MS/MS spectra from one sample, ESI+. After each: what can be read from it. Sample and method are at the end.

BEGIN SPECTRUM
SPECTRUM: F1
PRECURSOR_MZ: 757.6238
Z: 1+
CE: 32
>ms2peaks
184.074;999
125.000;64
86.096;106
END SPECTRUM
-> [M+H]+ of SM 38:2;O2, C43H85N2O6P. Confidence 1.00. Elutes at 18.5 min.
Annotated peaks: 184.074: C5H15NO4P+; 125.000: C2H6O4P+; 86.096: C5H12N+

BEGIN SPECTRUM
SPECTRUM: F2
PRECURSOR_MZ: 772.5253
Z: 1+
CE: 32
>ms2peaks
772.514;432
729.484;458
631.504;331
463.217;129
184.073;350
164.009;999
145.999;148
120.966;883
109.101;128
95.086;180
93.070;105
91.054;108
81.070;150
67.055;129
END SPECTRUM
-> Composition C43H76NNaO7P+; not identified further. Class: Glycerophospholipids. This ion alone may not settle the call. Confidence 0.90. Elutes at 18.6 min.
Annotated peaks: 729.484: C41H71NaO7P+ loss of C2H5N; 164.009: C2H8NNaO4P+; 145.999: C2H6NNaO3P+; 109.101: C8H13+; 95.086: C7H11+; 93.070: C7H9+; 91.054: C7H7+; 81.070: C6H9+; 67.055: C5H7+

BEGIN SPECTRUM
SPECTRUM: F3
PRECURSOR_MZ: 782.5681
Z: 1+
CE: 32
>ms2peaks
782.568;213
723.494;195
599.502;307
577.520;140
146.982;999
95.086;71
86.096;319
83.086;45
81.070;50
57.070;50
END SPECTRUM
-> Composition C42H82NNaO8P+; not identified further. Class: Glycerophospholipids. Confidence 1.00. Elutes at 18.6 min.
Annotated peaks: 782.568: C42H82NNaO8P+ precursor; 723.494: C39H73NaO8P+ loss of C3H9N; 599.502: C37H68NaO4+; 577.520: C37H69O4+; 146.982: C2H5NaO4P+; 95.086: C7H11+; 86.096: C5H12N+; 83.086: C6H11+; 81.070: C6H9+; 57.070: C4H9+

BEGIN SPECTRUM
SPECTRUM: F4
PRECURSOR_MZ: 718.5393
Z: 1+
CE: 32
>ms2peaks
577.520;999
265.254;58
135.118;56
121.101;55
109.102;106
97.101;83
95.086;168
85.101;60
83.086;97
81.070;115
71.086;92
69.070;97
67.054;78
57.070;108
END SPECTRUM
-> Lipid: PE 34:1 (C39H76NO8P, [M+H]+). Elutes at 18.6 min.
Annotated peaks: 577.520: C37H69O4+; 265.254: C18H33O+; 135.118: C10H15+; 121.101: C9H13+; 109.102: C8H13+; 97.101: C7H13+; 95.086: C7H11+; 85.101: C6H13+; 83.086: C6H11+; 81.070: C6H9+; 71.086: C5H11+; 69.070: C5H9+; 67.054: C5H7+; 57.070: C4H9+

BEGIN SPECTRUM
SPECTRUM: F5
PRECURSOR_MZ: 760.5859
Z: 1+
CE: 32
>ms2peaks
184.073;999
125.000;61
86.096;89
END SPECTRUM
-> Lipid: PC 34:1 (C42H82NO8P, [M+H]+). Elutes at 18.6 min.
Annotated peaks: 184.073: C5H15NO4P+; 125.000: C2H6O4P+; 86.096: C5H12N+

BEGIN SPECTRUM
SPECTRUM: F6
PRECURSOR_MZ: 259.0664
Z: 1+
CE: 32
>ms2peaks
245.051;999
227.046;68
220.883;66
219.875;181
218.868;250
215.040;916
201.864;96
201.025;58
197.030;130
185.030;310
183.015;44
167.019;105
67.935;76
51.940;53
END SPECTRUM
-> Unknown. Elutes at 18.6 min.

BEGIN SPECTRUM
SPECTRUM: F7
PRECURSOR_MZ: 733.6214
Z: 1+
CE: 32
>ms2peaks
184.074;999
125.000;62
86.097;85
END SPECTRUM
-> C41H86N2O6P+; most likely C41H85N2O6P as [M+H]+. No structure assigned. Confidence 0.91. Elutes at 18.7 min.
Annotated peaks: 184.074: C5H15NO4P+; 125.000: C2H6O4P+; 86.097: C5H12N+

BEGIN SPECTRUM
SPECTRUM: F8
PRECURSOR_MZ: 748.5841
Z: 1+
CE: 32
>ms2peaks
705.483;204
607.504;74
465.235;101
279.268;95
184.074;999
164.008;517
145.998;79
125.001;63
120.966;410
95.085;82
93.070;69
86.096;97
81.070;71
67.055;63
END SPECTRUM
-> PC 33:0, C41H82NO8P, [M+H]+; phosphatidylcholine by its class-specific fragments. Sum composition; the individual chains are not resolved. Elutes at 18.7 min.
Annotated peaks: 279.268: C19H35O+; 184.074: C5H15NO4P+; 125.001: C2H6O4P+; 95.085: C7H11+; 93.070: C7H9+; 86.096: C5H12N+; 81.070: C6H9+; 67.055: C5H7+

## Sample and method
Source: Homo sapiens
MS platform: Thermo Q Exactive HF-X Orbitrap
Birth outcome: Not-live birth
Material: seminal plasma
Clinical group: low semen quality
Run details: seminal quality: LSQ; chromatography: Reversed phase; Acquity UPLC HSS T3 C18 (100 x 2.1mm, 1.8um)
Project: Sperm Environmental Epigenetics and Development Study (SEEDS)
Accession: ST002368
